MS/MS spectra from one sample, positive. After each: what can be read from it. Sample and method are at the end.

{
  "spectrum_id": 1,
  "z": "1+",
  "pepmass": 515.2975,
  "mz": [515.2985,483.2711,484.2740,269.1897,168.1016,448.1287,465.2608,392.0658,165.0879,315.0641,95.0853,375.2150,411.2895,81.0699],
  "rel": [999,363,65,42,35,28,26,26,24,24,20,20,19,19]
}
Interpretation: Ion C28H44NaO7+, likely [M+Na]+ of C28H44O7; structure open. Retention 308 s.
Annotated peaks: 81.0699: C6H9+; 95.0853: C7H11+; 165.0879: C8H14NaO2+; 269.1897: C19H25O+; 411.2895: C27H39O3+; 483.2711: C27H40NaO6+ loss of CH4O; 515.2985: C28H44NaO7+ (precursor)

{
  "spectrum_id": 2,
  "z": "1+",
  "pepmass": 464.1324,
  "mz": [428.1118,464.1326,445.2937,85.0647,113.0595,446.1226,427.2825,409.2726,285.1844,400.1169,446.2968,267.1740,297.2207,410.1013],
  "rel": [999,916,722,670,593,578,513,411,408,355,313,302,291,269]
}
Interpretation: Ion C25H22NO8+, likely [M+H]+ of C25H21NO8; structure open. Retention 306 s.
Possible structures for C25H21NO8 [M+H]+ (probability): Cc1cc2cc3c(c(O)c2c(=O)[nH]1)-c1c(c(O)c2oc4c(c(=O)c2c1O)C(O)CCC4O)CC3 (in silico), p=0.05; COc1c2c(c(O)c3c(=O)c4c(oc13)C(O)CCC4O)-c1c(cc3cc[nH]c(=O)c3c1O)CC2 (in silico), p=0.05; not listed, p=0.90
Annotated peaks: 85.0647: C5H9O+; 113.0595: C6H9O2+; 400.1169: C24H18NO5+ loss of CH2O2 + H2O; 410.1013: C25H16NO5+ loss of 3 H2O; 428.1118: C25H18NO6+ loss of 2 H2O; 446.1226: C25H20NO7+ loss of H2O; 464.1326: C25H22NO8+ (precursor)

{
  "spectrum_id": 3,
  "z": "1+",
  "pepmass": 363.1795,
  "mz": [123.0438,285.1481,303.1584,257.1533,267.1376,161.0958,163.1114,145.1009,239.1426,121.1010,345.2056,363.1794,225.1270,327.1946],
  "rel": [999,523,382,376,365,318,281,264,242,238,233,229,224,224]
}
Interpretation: Ion C20H27O6+, likely [M+H]+ of C20H26O6; structure open. Retention 299 s.
Annotated peaks: 121.1010: C9H13+; 123.0438: C7H7O2+; 145.1009: C11H13+; 161.0958: C11H13O+; 163.1114: C11H15O+; 225.1270: C16H17O+; 239.1426: C17H19O+; 257.1533: C17H21O2+; 267.1376: C18H19O2+ loss of C2H8O4; 285.1481: C18H21O3+ loss of C2H6O3; 303.1584: C18H23O4+ loss of C2H4O2; 363.1794: C20H27O6+ (precursor)

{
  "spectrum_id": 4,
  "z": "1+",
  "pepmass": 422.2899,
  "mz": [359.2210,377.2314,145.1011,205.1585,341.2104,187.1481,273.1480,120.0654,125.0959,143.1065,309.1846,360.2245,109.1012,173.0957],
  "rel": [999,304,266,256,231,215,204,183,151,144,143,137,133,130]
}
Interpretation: Ion C24H40NO5+, likely [M+NH4]+ of C24H36O5; structure open. Retention 304 s.
Annotated peaks: 109.1012: C8H13+; 125.0959: C8H13O+; 143.1065: C8H15O2+; 145.1011: C11H13+; 173.0957: C12H13O+; 187.1481: C14H19+; 205.1585: C14H21O+; 309.1846: C21H25O2+; 341.2104: C22H29O3+ loss of C2H11NO2; 359.2210: C22H31O4+ loss of C2H9NO; 377.2314: C22H33O5+ loss of C2H7N

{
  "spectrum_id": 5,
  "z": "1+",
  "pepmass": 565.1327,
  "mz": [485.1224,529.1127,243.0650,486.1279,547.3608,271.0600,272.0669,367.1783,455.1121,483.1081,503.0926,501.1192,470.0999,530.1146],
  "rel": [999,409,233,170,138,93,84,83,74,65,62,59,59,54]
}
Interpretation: Ion C29H25O12+, likely [M+H]+ of C29H24O12; structure open. Retention 309 s.
Possible structures for C29H24O12 [M+H]+ (probability): COc1cc(O)c(C(=O)O)c(-c2c(C)cc(O)c(O)c2-c2c(O)c(O)cc(C)c2-c2cc(O)cc(O)c2C(=O)O)c1 (in silico), p=0.13; not listed, p=0.87
Annotated peaks: 243.0650: C14H11O4+; 271.0600: C15H11O5+; 455.1121: C27H19O7+; 483.1081: C28H19O8+ loss of CH6O4; 485.1224: C28H21O8+ loss of CH4O4; 501.1192: C28H21O9+ loss of CH2O2 + H2O; 529.1127: C29H21O10+ loss of 2 H2O

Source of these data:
Organism or sample type: Alternaria
Mass spectrometer: Q Exactive
Extract: ethyl acetate
Method: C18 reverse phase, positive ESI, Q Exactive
Material: fungal culture extract
Time: 3 weeks
Title: Chemical and Genetic Fungal Diversity
MassIVE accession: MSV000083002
